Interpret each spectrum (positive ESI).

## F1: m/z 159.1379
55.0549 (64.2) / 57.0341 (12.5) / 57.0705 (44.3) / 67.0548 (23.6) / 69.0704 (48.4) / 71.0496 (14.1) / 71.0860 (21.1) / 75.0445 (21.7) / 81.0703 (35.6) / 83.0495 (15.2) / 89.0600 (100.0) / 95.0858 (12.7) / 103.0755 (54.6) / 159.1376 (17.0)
Ion C9H19O2+, likely [M+H]+ of C9H18O2; structure open. Confidence 0.96. Retention 0.0 min.
Chance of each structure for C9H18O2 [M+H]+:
Perlargonic acid, CCCCCCCCC(=O)O (11%)
7-methyloctanoic acid, CC(C)CCCCCC(=O)O (9%)
4-Methyl-octanoic Acid, CCCCC(C)CCC(=O)O (4%)
other (76%)
Assigned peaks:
m/z 159.1376 C9H19O2+ precursor
m/z 103.0755 C5H11O2+ loss of C4H8
m/z 95.0858 C7H11+ loss of C2H8O2
m/z 83.0495 C5H7O+ loss of C4H12O
m/z 81.0703 C6H9+ loss of C3H10O2
m/z 75.0445 C3H7O2+ loss of C6H12
m/z 71.0860 C5H11+ loss of C4H8O2
m/z 71.0496 C4H7O+ loss of C5H12O
m/z 69.0704 C5H9+ loss of C4H10O2
m/z 67.0548 C5H7+ loss of C4H12O2
m/z 57.0705 C4H9+
m/z 57.0341 C3H5O+
m/z 55.0549 C4H7+

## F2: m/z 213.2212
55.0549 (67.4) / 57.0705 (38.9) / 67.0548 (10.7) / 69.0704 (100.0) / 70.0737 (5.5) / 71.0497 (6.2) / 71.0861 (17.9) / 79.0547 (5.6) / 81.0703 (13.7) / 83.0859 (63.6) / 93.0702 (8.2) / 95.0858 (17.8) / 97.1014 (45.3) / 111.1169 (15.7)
Ion C14H29O+, likely [M+H]+ of C14H28O; structure open. Confidence 0.89. Retention 0.0 min.
Assigned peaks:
m/z 111.1169 C8H15+
m/z 97.1014 C7H13+
m/z 95.0858 C7H11+
m/z 83.0859 C6H11+
m/z 81.0703 C6H9+
m/z 71.0861 C5H11+
m/z 71.0497 C4H7O+
m/z 69.0704 C5H9+
m/z 67.0548 C5H7+
m/z 57.0705 C4H9+
m/z 55.0549 C4H7+

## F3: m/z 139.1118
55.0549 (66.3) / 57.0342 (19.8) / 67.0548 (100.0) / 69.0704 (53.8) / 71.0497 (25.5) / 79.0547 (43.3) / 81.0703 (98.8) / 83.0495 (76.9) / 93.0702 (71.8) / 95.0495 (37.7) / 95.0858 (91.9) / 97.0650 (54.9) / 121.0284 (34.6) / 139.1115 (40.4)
The ion is C9H15O+. Confidence 1.00. Retention 0.0 min.
Chance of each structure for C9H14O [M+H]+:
2,4-Nonadienal, CCCCC=CC=CC=O (25%)
other (75%)
Assigned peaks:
m/z 139.1115 C9H15O+ precursor
m/z 97.0650 C6H9O+ loss of C3H6
m/z 95.0858 C7H11+ loss of C2H4O
m/z 95.0495 C6H7O+ loss of C3H8
m/z 93.0702 C7H9+ loss of C2H6O
m/z 83.0495 C5H7O+ loss of C4H8
m/z 81.0703 C6H9+ loss of C3H6O
m/z 79.0547 C6H7+ loss of C3H8O
m/z 71.0497 C4H7O+ loss of C5H8
m/z 69.0704 C5H9+ loss of C4H6O
m/z 67.0548 C5H7+ loss of C4H8O
m/z 57.0342 C3H5O+ loss of C6H10
m/z 55.0549 C4H7+ loss of C5H8O

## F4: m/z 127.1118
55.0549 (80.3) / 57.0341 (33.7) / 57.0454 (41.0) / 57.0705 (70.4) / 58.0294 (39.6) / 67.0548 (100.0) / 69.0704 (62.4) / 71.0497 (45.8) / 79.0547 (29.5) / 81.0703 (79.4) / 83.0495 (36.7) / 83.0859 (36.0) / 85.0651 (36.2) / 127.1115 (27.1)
Ion C8H15O+, likely [M+H]+ of C8H14O; structure open. Confidence 0.95. Retention 0.0 min.
Chance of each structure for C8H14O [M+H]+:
6-octenal, CC=CCCCCC=O (13%)
Oct-1-en-3-one, C=CC(=O)CCCCC (10%)
other (77%)
Assigned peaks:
m/z 127.1115 C8H15O+ precursor
m/z 85.0651 C5H9O+ loss of C3H6
m/z 83.0859 C6H11+ loss of C2H4O
m/z 83.0495 C5H7O+ loss of C3H8
m/z 81.0703 C6H9+ loss of C2H6O
m/z 79.0547 C6H7+ loss of C2H8O
m/z 71.0497 C4H7O+ loss of C4H8
m/z 69.0704 C5H9+ loss of C3H6O
m/z 67.0548 C5H7+ loss of C3H8O
m/z 57.0705 C4H9+ loss of C4H6O
m/z 57.0341 C3H5O+ loss of C5H10
m/z 55.0549 C4H7+ loss of C4H8O

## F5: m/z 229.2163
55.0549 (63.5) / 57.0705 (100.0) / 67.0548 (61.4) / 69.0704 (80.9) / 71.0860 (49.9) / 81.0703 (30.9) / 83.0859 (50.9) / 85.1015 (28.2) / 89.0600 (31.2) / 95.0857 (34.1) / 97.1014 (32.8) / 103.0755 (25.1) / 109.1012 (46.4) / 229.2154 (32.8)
Tentative: Myristic acid (C14H28O2, [M+H]+), CCCCCCCCCCCCCC(=O)O, or a close isomer. Branching and double-bond position are not determined by this spectrum. Belongs to Lipids and lipid-like molecules / Fatty Acyls. Retention 0.0 min.
Assigned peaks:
m/z 229.2154 C14H29O2+ precursor
m/z 103.0755 C5H11O2+
m/z 97.1014 C7H13+
m/z 95.0857 C7H11+
m/z 85.1015 C6H13+
m/z 83.0859 C6H11+
m/z 81.0703 C6H9+
m/z 71.0860 C5H11+
m/z 69.0704 C5H9+
m/z 57.0705 C4H9+
m/z 55.0549 C4H7+

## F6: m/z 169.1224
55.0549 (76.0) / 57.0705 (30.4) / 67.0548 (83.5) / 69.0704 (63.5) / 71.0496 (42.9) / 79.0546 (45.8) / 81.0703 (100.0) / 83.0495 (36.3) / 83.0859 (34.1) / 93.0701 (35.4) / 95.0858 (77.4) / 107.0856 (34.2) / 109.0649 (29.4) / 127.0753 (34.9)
The ion is C10H17O2+. Confidence 1.00. Retention 0.1 min.
Assigned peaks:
m/z 127.0753 C7H11O2+ loss of C3H6
m/z 109.0649 C7H9O+ loss of C3H8O
m/z 107.0856 C8H11+ loss of C2H6O2
m/z 95.0858 C7H11+ loss of C3H6O2
m/z 93.0701 C7H9+ loss of C3H8O2
m/z 83.0859 C6H11+ loss of C4H6O2
m/z 83.0495 C5H7O+ loss of C5H10O
m/z 81.0703 C6H9+ loss of C4H8O2
m/z 79.0546 C6H7+ loss of C4H10O2
m/z 71.0496 C4H7O+ loss of C6H10O
m/z 69.0704 C5H9+
m/z 67.0548 C5H7+
m/z 57.0705 C4H9+
m/z 55.0549 C4H7+

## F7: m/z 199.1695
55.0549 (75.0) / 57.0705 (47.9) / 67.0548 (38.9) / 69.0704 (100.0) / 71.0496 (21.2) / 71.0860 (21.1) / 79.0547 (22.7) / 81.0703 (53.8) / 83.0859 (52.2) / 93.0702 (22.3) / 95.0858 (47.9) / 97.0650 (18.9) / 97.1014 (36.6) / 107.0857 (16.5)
Ion C12H23O2+, likely [M+H]+ of C12H22O2; structure open. Confidence 0.74. Retention 0.1 min.
Assigned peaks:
m/z 107.0857 C8H11+ loss of C4H12O2
m/z 97.1014 C7H13+
m/z 97.0650 C6H9O+
m/z 95.0858 C7H11+
m/z 93.0702 C7H9+
m/z 83.0859 C6H11+
m/z 81.0703 C6H9+
m/z 79.0547 C6H7+
m/z 71.0860 C5H11+
m/z 71.0496 C4H7O+
m/z 69.0704 C5H9+
m/z 67.0548 C5H7+
m/z 57.0705 C4H9+
m/z 55.0549 C4H7+

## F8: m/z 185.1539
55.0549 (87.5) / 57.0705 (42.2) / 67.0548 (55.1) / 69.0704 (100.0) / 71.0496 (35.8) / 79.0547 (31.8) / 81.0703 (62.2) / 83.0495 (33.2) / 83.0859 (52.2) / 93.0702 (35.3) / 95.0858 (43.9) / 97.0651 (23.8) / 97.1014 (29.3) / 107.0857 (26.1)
The ion is C11H21O2+. Confidence 1.00. Retention 0.1 min.
Assigned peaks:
m/z 107.0857 C8H11+ loss of C3H10O2
m/z 97.1014 C7H13+ loss of C4H8O2
m/z 97.0651 C6H9O+ loss of C5H12O
m/z 95.0858 C7H11+ loss of C4H10O2
m/z 93.0702 C7H9+ loss of C4H12O2
m/z 83.0859 C6H11+
m/z 83.0495 C5H7O+
m/z 81.0703 C6H9+
m/z 79.0547 C6H7+
m/z 71.0496 C4H7O+
m/z 69.0704 C5H9+
m/z 67.0548 C5H7+
m/z 57.0705 C4H9+
m/z 55.0549 C4H7+

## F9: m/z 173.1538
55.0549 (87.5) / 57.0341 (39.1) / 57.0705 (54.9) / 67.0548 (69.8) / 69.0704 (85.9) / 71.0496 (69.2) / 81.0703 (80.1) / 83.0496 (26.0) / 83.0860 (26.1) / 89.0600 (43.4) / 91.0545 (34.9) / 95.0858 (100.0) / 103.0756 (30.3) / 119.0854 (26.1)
The ion is C10H21O2+. Confidence 1.00. Retention 0.1 min.
Assigned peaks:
m/z 103.0756 C5H11O2+ loss of C5H10
m/z 95.0858 C7H11+ loss of C3H10O2
m/z 83.0860 C6H11+ loss of C4H10O2
m/z 83.0496 C5H7O+ loss of C5H14O
m/z 81.0703 C6H9+ loss of C4H12O2
m/z 71.0496 C4H7O+
m/z 69.0704 C5H9+
m/z 67.0548 C5H7+
m/z 57.0705 C4H9+
m/z 57.0341 C3H5O+
m/z 55.0549 C4H7+

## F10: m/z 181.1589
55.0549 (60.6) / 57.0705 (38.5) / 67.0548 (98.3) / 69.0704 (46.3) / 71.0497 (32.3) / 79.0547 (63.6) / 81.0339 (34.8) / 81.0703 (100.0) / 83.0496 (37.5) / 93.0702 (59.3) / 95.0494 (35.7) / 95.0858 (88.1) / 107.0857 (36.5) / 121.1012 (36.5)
The ion is C12H21O+. Confidence 1.00. Retention 0.1 min.
Assigned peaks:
m/z 121.1012 C9H13+ loss of C3H8O
m/z 107.0857 C8H11+ loss of C4H10O
m/z 95.0858 C7H11+ loss of C5H10O
m/z 95.0494 C6H7O+ loss of C6H14
m/z 93.0702 C7H9+ loss of C5H12O
m/z 83.0496 C5H7O+ loss of C7H14
m/z 81.0703 C6H9+
m/z 81.0339 C5H5O+
m/z 79.0547 C6H7+
m/z 71.0497 C4H7O+
m/z 69.0704 C5H9+
m/z 67.0548 C5H7+
m/z 57.0705 C4H9+
m/z 55.0549 C4H7+

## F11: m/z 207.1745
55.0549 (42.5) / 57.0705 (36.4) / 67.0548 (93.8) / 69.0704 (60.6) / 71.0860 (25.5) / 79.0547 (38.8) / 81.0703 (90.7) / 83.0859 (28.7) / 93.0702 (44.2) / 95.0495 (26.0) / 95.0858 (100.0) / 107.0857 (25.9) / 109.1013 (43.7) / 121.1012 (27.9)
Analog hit: FA 18:2 | [M+H-H2O]+ | delta -56.0626 | -C4H8. That gives C14H23O+. The link is tentative. Retention 0.1 min.
Assigned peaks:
m/z 121.1012 C9H13+ loss of C5H10O
m/z 109.1013 C8H13+ loss of C6H10O
m/z 107.0857 C8H11+
m/z 95.0858 C7H11+
m/z 95.0495 C6H7O+
m/z 93.0702 C7H9+
m/z 83.0859 C6H11+
m/z 81.0703 C6H9+
m/z 79.0547 C6H7+
m/z 71.0860 C5H11+
m/z 69.0704 C5H9+
m/z 67.0548 C5H7+
m/z 57.0705 C4H9+
m/z 55.0549 C4H7+

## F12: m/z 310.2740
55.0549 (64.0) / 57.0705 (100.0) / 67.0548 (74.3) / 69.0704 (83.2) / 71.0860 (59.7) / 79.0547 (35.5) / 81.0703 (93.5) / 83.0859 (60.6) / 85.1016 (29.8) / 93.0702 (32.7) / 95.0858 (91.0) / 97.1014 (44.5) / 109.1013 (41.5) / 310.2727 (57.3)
The ion is C19H36NO2+. Confidence 0.99. Retention 0.1 min.
Assigned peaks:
m/z 310.2727 C19H36NO2+ precursor
m/z 109.1013 C8H13+
m/z 97.1014 C7H13+
m/z 95.0858 C7H11+
m/z 93.0702 C7H9+
m/z 85.1016 C6H13+
m/z 83.0859 C6H11+
m/z 81.0703 C6H9+
m/z 79.0547 C6H7+
m/z 71.0860 C5H11+
m/z 69.0704 C5H9+
m/z 67.0548 C5H7+
m/z 57.0705 C4H9+
m/z 55.0549 C4H7+

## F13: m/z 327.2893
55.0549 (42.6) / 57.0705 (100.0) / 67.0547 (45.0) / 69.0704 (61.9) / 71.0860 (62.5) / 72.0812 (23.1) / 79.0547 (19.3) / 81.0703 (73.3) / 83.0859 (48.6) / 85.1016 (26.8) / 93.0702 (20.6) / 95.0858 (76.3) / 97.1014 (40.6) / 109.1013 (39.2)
The ion is C20H39O3+. Likely class: Glycerolipids. Confidence 1.00. Retention 0.1 min.
Assigned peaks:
m/z 109.1013 C8H13+
m/z 97.1014 C7H13+
m/z 95.0858 C7H11+
m/z 93.0702 C7H9+
m/z 85.1016 C6H13+
m/z 83.0859 C6H11+
m/z 81.0703 C6H9+
m/z 79.0547 C6H7+
m/z 71.0860 C5H11+
m/z 69.0704 C5H9+
m/z 67.0547 C5H7+
m/z 57.0705 C4H9+
m/z 55.0549 C4H7+

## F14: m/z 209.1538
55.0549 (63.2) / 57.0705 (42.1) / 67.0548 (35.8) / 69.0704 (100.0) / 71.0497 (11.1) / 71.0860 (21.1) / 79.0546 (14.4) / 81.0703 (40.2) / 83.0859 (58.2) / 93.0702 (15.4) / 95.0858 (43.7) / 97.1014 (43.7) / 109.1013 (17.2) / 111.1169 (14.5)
Best ion formula, uncertain: C13H21O2+. Confidence 0.84. Retention 0.1 min.
Assigned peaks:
m/z 111.1169 C8H15+ loss of C5H6O2
m/z 109.1013 C8H13+
m/z 97.1014 C7H13+
m/z 95.0858 C7H11+
m/z 93.0702 C7H9+
m/z 83.0859 C6H11+
m/z 81.0703 C6H9+
m/z 79.0546 C6H7+
m/z 71.0860 C5H11+
m/z 71.0497 C4H7O+
m/z 69.0704 C5H9+
m/z 67.0548 C5H7+
m/z 57.0705 C4H9+
m/z 55.0549 C4H7+

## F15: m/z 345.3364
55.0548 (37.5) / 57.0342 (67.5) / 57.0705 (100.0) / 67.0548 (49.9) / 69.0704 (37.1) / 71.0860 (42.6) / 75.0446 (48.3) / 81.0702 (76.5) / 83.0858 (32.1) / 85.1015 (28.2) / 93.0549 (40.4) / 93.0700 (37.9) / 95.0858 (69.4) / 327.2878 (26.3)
C21H44O3, [M+H]+: MG O-18:0 or an isomer (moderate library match). Compound class: ether monoacylglycerol. Retention 0.1 min.
Assigned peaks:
m/z 95.0858 C7H11+
m/z 93.0549 C3H9O3+
m/z 85.1015 C6H13+
m/z 83.0858 C6H11+
m/z 81.0702 C6H9+
m/z 75.0446 C3H7O2+
m/z 71.0860 C5H11+
m/z 69.0704 C5H9+
m/z 67.0548 C5H7+
m/z 57.0705 C4H9+
m/z 57.0342 C3H5O+
m/z 55.0548 C4H7+

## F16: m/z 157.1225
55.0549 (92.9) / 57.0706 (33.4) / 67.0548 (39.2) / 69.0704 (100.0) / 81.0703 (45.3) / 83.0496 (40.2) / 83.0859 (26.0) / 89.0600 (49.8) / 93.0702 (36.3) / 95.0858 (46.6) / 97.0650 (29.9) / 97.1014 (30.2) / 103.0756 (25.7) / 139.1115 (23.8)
Ion C9H17O2+, likely [M+H]+ of C9H16O2; structure open. Confidence 0.93. Retention 0.1 min.
Chance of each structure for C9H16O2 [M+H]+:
Hept-trans-2-en-1-yl acetate, CCCCC=CCOC(C)=O (7%)
hex-2-en-1-yl propanoate, CCCC=CCOC(=O)CC (6%)
Delta-nonalactone, CCCCC1CCCC(=O)O1 (4%)
Allyl hexanoate, C=CCOC(=O)CCCCC (3%)
other (80%)
Assigned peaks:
m/z 139.1115 C9H15O+ loss of H2O
m/z 103.0756 C5H11O2+ loss of C4H6
m/z 97.1014 C7H13+ loss of C2H4O2
m/z 97.0650 C6H9O+ loss of C3H8O
m/z 95.0858 C7H11+ loss of C2H6O2
m/z 93.0702 C7H9+ loss of C2H8O2
m/z 83.0859 C6H11+ loss of C3H6O2
m/z 83.0496 C5H7O+ loss of C4H10O
m/z 81.0703 C6H9+ loss of C3H8O2
m/z 69.0704 C5H9+ loss of C4H8O2
m/z 67.0548 C5H7+ loss of C4H10O2
m/z 57.0706 C4H9+
m/z 55.0549 C4H7+

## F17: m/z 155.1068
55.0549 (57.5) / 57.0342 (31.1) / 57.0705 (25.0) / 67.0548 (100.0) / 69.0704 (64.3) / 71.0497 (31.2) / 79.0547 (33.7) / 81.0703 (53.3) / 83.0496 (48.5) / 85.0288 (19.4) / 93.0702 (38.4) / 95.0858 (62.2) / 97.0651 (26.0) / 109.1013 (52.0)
Ion C9H15O2+, likely [M+H]+ of C9H14O2; structure open. Confidence 0.82. Retention 0.1 min.
Assigned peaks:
m/z 109.1013 C8H13+ loss of CH2O2
m/z 97.0651 C6H9O+ loss of C3H6O
m/z 95.0858 C7H11+ loss of C2H4O2
m/z 93.0702 C7H9+ loss of C2H6O2
m/z 85.0288 C4H5O2+ loss of C5H10
m/z 83.0496 C5H7O+ loss of C4H8O
m/z 81.0703 C6H9+ loss of C3H6O2
m/z 79.0547 C6H7+ loss of C3H8O2
m/z 71.0497 C4H7O+ loss of C5H8O
m/z 69.0704 C5H9+ loss of C4H6O2
m/z 67.0548 C5H7+ loss of C4H8O2
m/z 57.0705 C4H9+ loss of C5H6O2
m/z 57.0342 C3H5O+ loss of C6H10O
m/z 55.0549 C4H7+

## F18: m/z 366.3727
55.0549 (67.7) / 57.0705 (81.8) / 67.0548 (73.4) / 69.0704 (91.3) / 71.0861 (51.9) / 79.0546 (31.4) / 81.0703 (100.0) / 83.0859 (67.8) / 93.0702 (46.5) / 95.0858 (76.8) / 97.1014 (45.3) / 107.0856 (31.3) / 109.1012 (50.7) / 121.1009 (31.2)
Level 4: C24H47NO | [M+H]+. Retention 0.1 min.
Assigned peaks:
m/z 121.1009 C9H13+
m/z 109.1012 C8H13+
m/z 107.0856 C8H11+
m/z 97.1014 C7H13+
m/z 95.0858 C7H11+
m/z 93.0702 C7H9+
m/z 83.0859 C6H11+
m/z 81.0703 C6H9+
m/z 79.0546 C6H7+
m/z 71.0861 C5H11+
m/z 69.0704 C5H9+
m/z 67.0548 C5H7+
m/z 57.0705 C4H9+
m/z 55.0549 C4H7+

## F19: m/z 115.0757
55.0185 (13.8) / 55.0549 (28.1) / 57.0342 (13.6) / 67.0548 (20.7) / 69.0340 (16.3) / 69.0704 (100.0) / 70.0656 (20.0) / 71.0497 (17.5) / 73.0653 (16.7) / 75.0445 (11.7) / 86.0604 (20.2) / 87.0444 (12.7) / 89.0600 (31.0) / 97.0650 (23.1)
Formula C6H10O2 ([M+H]+), rings plus double bonds: 2. No structure assigned. Retention 0.1 min.
Assigned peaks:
m/z 97.0650 C6H9O+ loss of H2O
m/z 89.0600 C4H9O2+ loss of C2H2
m/z 87.0444 C4H7O2+ loss of C2H4
m/z 75.0445 C3H7O2+ loss of C3H4
m/z 73.0653 C4H9O+ loss of C2H2O
m/z 71.0497 C4H7O+ loss of C2H4O
m/z 69.0704 C5H9+ loss of CH2O2
m/z 69.0340 C4H5O+ loss of C2H6O
m/z 67.0548 C5H7+ loss of CH4O2
m/z 57.0342 C3H5O+ loss of C3H6O
m/z 55.0549 C4H7+ loss of C2H4O2
m/z 55.0185 C3H3O+ loss of C3H8O

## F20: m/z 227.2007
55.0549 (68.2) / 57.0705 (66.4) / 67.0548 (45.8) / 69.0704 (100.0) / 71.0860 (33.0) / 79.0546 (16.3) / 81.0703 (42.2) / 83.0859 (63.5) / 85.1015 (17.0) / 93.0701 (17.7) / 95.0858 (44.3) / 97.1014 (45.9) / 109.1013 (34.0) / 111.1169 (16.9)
The ion is C14H27O2+. Confidence 1.00. Retention 0.2 min.
Assigned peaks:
m/z 111.1169 C8H15+
m/z 109.1013 C8H13+
m/z 97.1014 C7H13+
m/z 95.0858 C7H11+
m/z 93.0701 C7H9+
m/z 85.1015 C6H13+
m/z 83.0859 C6H11+
m/z 81.0703 C6H9+
m/z 79.0546 C6H7+
m/z 71.0860 C5H11+
m/z 69.0704 C5H9+
m/z 67.0548 C5H7+
m/z 57.0705 C4H9+
m/z 55.0549 C4H7+

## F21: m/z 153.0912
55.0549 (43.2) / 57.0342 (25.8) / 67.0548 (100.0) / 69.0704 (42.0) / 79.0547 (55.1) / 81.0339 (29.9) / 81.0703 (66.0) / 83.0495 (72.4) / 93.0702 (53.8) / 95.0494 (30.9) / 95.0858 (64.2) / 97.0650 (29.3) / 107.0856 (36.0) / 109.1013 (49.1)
The ion is C9H13O2+. Confidence 1.00. Retention 0.2 min.
Assigned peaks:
m/z 109.1013 C8H13+ loss of CO2
m/z 107.0856 C8H11+ loss of CH2O2
m/z 97.0650 C6H9O+ loss of C3H4O
m/z 95.0858 C7H11+ loss of C2H2O2
m/z 95.0494 C6H7O+ loss of C3H6O
m/z 93.0702 C7H9+ loss of C2H4O2
m/z 83.0495 C5H7O+ loss of C4H6O
m/z 81.0703 C6H9+ loss of C3H4O2
m/z 81.0339 C5H5O+ loss of C4H8O
m/z 79.0547 C6H7+ loss of C3H6O2
m/z 69.0704 C5H9+ loss of C4H4O2
m/z 67.0548 C5H7+ loss of C4H6O2
m/z 57.0342 C3H5O+ loss of C6H8O
m/z 55.0549 C4H7+ loss of C5H6O2

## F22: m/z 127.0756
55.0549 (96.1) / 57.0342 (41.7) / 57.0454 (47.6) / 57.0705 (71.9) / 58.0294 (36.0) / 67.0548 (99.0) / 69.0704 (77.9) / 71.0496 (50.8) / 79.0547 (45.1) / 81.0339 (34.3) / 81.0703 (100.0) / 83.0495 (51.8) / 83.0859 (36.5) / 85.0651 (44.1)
The ion is C7H11O2+. Confidence 1.00. Retention 0.2 min.
Assigned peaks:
m/z 85.0651 C5H9O+ loss of C2H2O
m/z 83.0859 C6H11+ loss of CO2
m/z 83.0495 C5H7O+ loss of C2H4O
m/z 81.0703 C6H9+ loss of CH2O2
m/z 81.0339 C5H5O+ loss of C2H6O
m/z 79.0547 C6H7+ loss of CH4O2
m/z 71.0496 C4H7O+ loss of C3H4O
m/z 69.0704 C5H9+ loss of C2H2O2
m/z 67.0548 C5H7+ loss of C2H4O2
m/z 57.0705 C4H9+ loss of C3H2O2
m/z 57.0342 C3H5O+ loss of C4H6O
m/z 55.0549 C4H7+ loss of C3H4O2

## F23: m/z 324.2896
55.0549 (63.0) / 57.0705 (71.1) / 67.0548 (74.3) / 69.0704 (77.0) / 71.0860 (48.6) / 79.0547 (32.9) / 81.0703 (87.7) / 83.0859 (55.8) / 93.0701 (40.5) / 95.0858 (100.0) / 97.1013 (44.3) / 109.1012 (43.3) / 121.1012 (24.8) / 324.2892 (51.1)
The ion is C20H38NO2+. Confidence 1.00. Retention 0.2 min.
Assigned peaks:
m/z 324.2892 C20H38NO2+ precursor
m/z 121.1012 C9H13+
m/z 109.1012 C8H13+
m/z 97.1013 C7H13+
m/z 95.0858 C7H11+
m/z 93.0701 C7H9+
m/z 83.0859 C6H11+
m/z 81.0703 C6H9+
m/z 79.0547 C6H7+
m/z 71.0860 C5H11+
m/z 69.0704 C5H9+
m/z 67.0548 C5H7+
m/z 57.0705 C4H9+
m/z 55.0549 C4H7+

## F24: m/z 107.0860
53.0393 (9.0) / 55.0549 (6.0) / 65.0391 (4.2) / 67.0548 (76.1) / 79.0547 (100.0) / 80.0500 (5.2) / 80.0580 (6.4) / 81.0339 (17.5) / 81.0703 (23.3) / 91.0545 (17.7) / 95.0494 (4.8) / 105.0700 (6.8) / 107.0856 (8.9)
The ion is C8H11+. Confidence 0.90. Retention 0.2 min.
Assigned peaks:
m/z 107.0856 C8H11+ precursor
m/z 91.0545 C7H7+ loss of CH4
m/z 81.0703 C6H9+ loss of C2H2
m/z 79.0547 C6H7+ loss of C2H4
m/z 67.0548 C5H7+ loss of C3H4
m/z 65.0391 C5H5+ loss of C3H6
m/z 55.0549 C4H7+ loss of C4H4
m/z 53.0393 C4H5+ loss of C4H6

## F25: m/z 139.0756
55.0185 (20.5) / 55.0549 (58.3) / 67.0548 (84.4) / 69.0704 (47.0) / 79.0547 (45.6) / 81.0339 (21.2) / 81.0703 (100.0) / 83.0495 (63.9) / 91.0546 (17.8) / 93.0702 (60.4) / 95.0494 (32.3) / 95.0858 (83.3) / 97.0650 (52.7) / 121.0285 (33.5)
Ion C8H11O2+, likely [M+H]+ of C8H10O2; structure open. Confidence 0.97. Retention 0.2 min.
Assigned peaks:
m/z 97.0650 C6H9O+ loss of C2H2O
m/z 95.0858 C7H11+ loss of CO2
m/z 95.0494 C6H7O+ loss of C2H4O
m/z 93.0702 C7H9+ loss of CH2O2
m/z 91.0546 C7H7+ loss of CH4O2
m/z 83.0495 C5H7O+ loss of C3H4O
m/z 81.0703 C6H9+ loss of C2H2O2
m/z 81.0339 C5H5O+ loss of C3H6O
m/z 79.0547 C6H7+ loss of C2H4O2
m/z 69.0704 C5H9+ loss of C3H2O2
m/z 67.0548 C5H7+ loss of C3H4O2
m/z 55.0549 C4H7+ loss of C4H4O2
m/z 55.0185 C3H3O+ loss of C5H8O

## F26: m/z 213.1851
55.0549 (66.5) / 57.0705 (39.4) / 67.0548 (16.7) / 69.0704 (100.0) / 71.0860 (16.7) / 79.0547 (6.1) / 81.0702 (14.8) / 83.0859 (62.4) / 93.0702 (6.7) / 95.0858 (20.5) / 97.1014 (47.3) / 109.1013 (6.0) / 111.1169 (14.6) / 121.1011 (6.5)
The ion is C13H25O2+. Confidence 1.00. Retention 0.2 min.
Chance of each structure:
13-Hydroxytridecanoic acid, O=C(O)CCCCCCCCCCCCO as [M+H-H2O]+ (4%)
delta-Tridecalactone, CCCCCCCCC1CCCC(=O)O1 as [M+H]+ (4%)
8-hydroxytridecanoic acid, CCCCCC(O)CCCCCCC(=O)O as [M+H-H2O]+ (3%)
other (89%)
Assigned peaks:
m/z 111.1169 C8H15+
m/z 109.1013 C8H13+
m/z 97.1014 C7H13+
m/z 95.0858 C7H11+
m/z 93.0702 C7H9+
m/z 83.0859 C6H11+
m/z 81.0702 C6H9+
m/z 79.0547 C6H7+
m/z 71.0860 C5H11+
m/z 69.0704 C5H9+
m/z 67.0548 C5H7+
m/z 57.0705 C4H9+
m/z 55.0549 C4H7+

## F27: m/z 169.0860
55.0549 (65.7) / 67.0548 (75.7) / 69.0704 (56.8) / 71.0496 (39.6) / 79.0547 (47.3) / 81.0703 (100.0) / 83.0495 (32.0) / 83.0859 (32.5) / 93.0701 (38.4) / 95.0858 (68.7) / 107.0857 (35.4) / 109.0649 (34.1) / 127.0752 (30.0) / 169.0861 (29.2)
The ion is C9H13O3+. Confidence 1.00. Retention 0.2 min.
Chance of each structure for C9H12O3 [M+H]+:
Epoxyoxophorone, CC1(C)CC(=O)C2OC2(C)C1=O (6%)
4,5,8,9-tetrahydro-3H-oxecine-2,10-dione, O=C1CCC=CCCCC(=O)O1 (6%)
3-[(E)-pent-3-en-2-yl]oxolane-2,5-dione, CC=CC(C)C1CC(=O)OC1=O (4%)
other (84%)
Assigned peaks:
m/z 169.0861 C9H13O3+ precursor
m/z 127.0752 C7H11O2+ loss of C2H2O
m/z 109.0649 C7H9O+ loss of C2H4O2
m/z 107.0857 C8H11+ loss of CH2O3
m/z 95.0858 C7H11+ loss of C2H2O3
m/z 93.0701 C7H9+ loss of C2H4O3
m/z 83.0859 C6H11+ loss of C3H2O3
m/z 83.0495 C5H7O+ loss of C4H6O2
m/z 81.0703 C6H9+ loss of C3H4O3
m/z 79.0547 C6H7+ loss of C3H6O3
m/z 71.0496 C4H7O+ loss of C5H6O2
m/z 69.0704 C5H9+
m/z 67.0548 C5H7+
m/z 55.0549 C4H7+

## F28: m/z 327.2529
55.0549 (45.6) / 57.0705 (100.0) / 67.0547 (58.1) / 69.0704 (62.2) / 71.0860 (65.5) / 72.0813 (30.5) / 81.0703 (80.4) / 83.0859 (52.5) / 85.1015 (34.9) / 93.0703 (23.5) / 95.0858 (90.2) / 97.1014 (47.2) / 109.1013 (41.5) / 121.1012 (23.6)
The ion is C19H35O4+. Confidence 1.00. Retention 0.2 min.
Assigned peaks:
m/z 121.1012 C9H13+
m/z 109.1013 C8H13+
m/z 97.1014 C7H13+
m/z 95.0858 C7H11+
m/z 93.0703 C7H9+
m/z 85.1015 C6H13+
m/z 83.0859 C6H11+
m/z 81.0703 C6H9+
m/z 71.0860 C5H11+
m/z 69.0704 C5H9+
m/z 67.0547 C5H7+
m/z 57.0705 C4H9+
m/z 55.0549 C4H7+

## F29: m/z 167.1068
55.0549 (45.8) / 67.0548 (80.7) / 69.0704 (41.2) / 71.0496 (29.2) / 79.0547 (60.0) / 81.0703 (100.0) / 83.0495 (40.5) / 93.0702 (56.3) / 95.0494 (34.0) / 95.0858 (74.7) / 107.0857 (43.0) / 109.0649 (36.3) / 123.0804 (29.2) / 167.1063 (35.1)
The ion is C10H15O2+. Confidence 1.00. Retention 0.2 min.
Assigned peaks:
m/z 167.1063 C10H15O2+ precursor
m/z 123.0804 C8H11O+ loss of C2H4O
m/z 109.0649 C7H9O+ loss of C3H6O
m/z 107.0857 C8H11+ loss of C2H4O2
m/z 95.0858 C7H11+ loss of C3H4O2
m/z 95.0494 C6H7O+ loss of C4H8O
m/z 93.0702 C7H9+ loss of C3H6O2
m/z 83.0495 C5H7O+ loss of C5H8O
m/z 81.0703 C6H9+ loss of C4H6O2
m/z 79.0547 C6H7+ loss of C4H8O2
m/z 71.0496 C4H7O+ loss of C6H8O
m/z 69.0704 C5H9+ loss of C5H6O2
m/z 67.0548 C5H7+
m/z 55.0549 C4H7+

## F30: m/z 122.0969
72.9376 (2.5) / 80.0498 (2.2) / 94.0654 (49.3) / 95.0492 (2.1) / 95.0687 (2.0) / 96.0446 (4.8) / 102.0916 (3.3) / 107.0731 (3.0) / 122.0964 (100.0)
Ion C8H12N+, likely [M+H]+ of C8H11N; structure open. Confidence 0.90. Retention 0.2 min.
Chance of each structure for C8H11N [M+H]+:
5-Ethyl-2-methylpyridine, CCc1ccc(C)nc1 (11%)
2-Ethylaniline, CCc1ccccc1N (11%)
N-ethylaniline, CCNc1ccccc1 (8%)
other (70%)
Assigned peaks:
m/z 122.0964 C8H12N+ precursor
m/z 94.0654 C6H8N+ loss of C2H4
m/z 80.0498 C5H6N+ loss of C3H6

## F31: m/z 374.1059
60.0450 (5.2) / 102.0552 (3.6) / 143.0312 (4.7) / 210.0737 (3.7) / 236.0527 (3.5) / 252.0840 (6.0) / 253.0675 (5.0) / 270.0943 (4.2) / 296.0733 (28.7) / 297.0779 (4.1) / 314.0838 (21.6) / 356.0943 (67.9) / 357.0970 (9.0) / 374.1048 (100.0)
The ion is C13H21NNaO10+. Likely class: Organooxygen compounds. Confidence 0.99. Retention 0.3 min.
Assigned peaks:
m/z 374.1048 C13H21NNaO10+ precursor
m/z 356.0943 C13H19NNaO9+ loss of H2O
m/z 314.0838 C11H17NNaO8+ loss of C2H4O2
m/z 296.0733 C11H15NNaO7+ loss of C2H6O3
m/z 270.0943 C10H17NNaO6+
m/z 253.0675 C10H14NaO6+
m/z 252.0840 C10H15NNaO5+
m/z 236.0527 C9H11NNaO5+
m/z 210.0737 C8H13NNaO4+
m/z 143.0312 C4H8NaO4+
m/z 102.0552 C4H8NO2+
m/z 60.0450 C2H6NO+

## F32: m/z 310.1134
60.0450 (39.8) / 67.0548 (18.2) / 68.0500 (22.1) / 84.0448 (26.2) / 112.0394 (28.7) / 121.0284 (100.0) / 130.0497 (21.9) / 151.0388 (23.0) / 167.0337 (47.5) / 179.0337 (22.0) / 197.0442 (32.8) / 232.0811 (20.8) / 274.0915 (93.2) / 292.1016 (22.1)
Neutral formula C11H19NO9 ([M+H]+); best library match N-acetylneuraminate, SMILES CC(=O)NC1C(O)CC(O)(C(=O)O)OC1C(O)C(O)CO. Alternative with the same formula: Aceneuramic acid (CC(=O)NC(C(O)CC(=O)C(=O)O)C(O)C(O)C(O)CO). Retention 0.3 min.
Assigned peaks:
m/z 274.0915 C11H16NO7+ loss of 2 H2O
m/z 232.0811 C9H14NO6+ loss of C2H6O3
m/z 197.0442 C9H9O5+
m/z 179.0337 C9H7O4+
m/z 167.0337 C8H7O4+
m/z 151.0388 C8H7O3+
m/z 130.0497 C5H8NO3+
m/z 121.0284 C7H5O2+
m/z 112.0394 C5H6NO2+
m/z 84.0448 C4H6NO+
m/z 68.0500 C4H6N+
m/z 60.0450 C2H6NO+

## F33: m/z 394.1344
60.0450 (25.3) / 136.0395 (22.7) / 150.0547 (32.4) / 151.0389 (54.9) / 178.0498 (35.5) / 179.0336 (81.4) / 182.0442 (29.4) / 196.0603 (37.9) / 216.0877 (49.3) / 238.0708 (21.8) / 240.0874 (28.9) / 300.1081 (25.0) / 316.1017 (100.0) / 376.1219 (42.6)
The ion is C15H24NO11+. Confidence 1.00. Retention 0.3 min.
Assigned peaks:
m/z 316.1017 C13H18NO8+ loss of C2H6O3
m/z 300.1081 C13H18NO7+ loss of C2H6O4
m/z 240.0874 C11H14NO5+
m/z 216.0877 C9H14NO5+
m/z 196.0603 C9H10NO4+
m/z 182.0442 C8H8NO4+
m/z 179.0336 C9H7O4+
m/z 178.0498 C9H8NO3+
m/z 151.0389 C8H7O3+
m/z 150.0547 C8H8NO2+
m/z 136.0395 C7H6NO2+
m/z 60.0450 C2H6NO+

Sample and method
Acquired on: Q Exactive Plus
Study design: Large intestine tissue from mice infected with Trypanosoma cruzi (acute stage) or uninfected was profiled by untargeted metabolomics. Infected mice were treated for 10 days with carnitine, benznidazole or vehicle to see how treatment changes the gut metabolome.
Run type: standard
Method: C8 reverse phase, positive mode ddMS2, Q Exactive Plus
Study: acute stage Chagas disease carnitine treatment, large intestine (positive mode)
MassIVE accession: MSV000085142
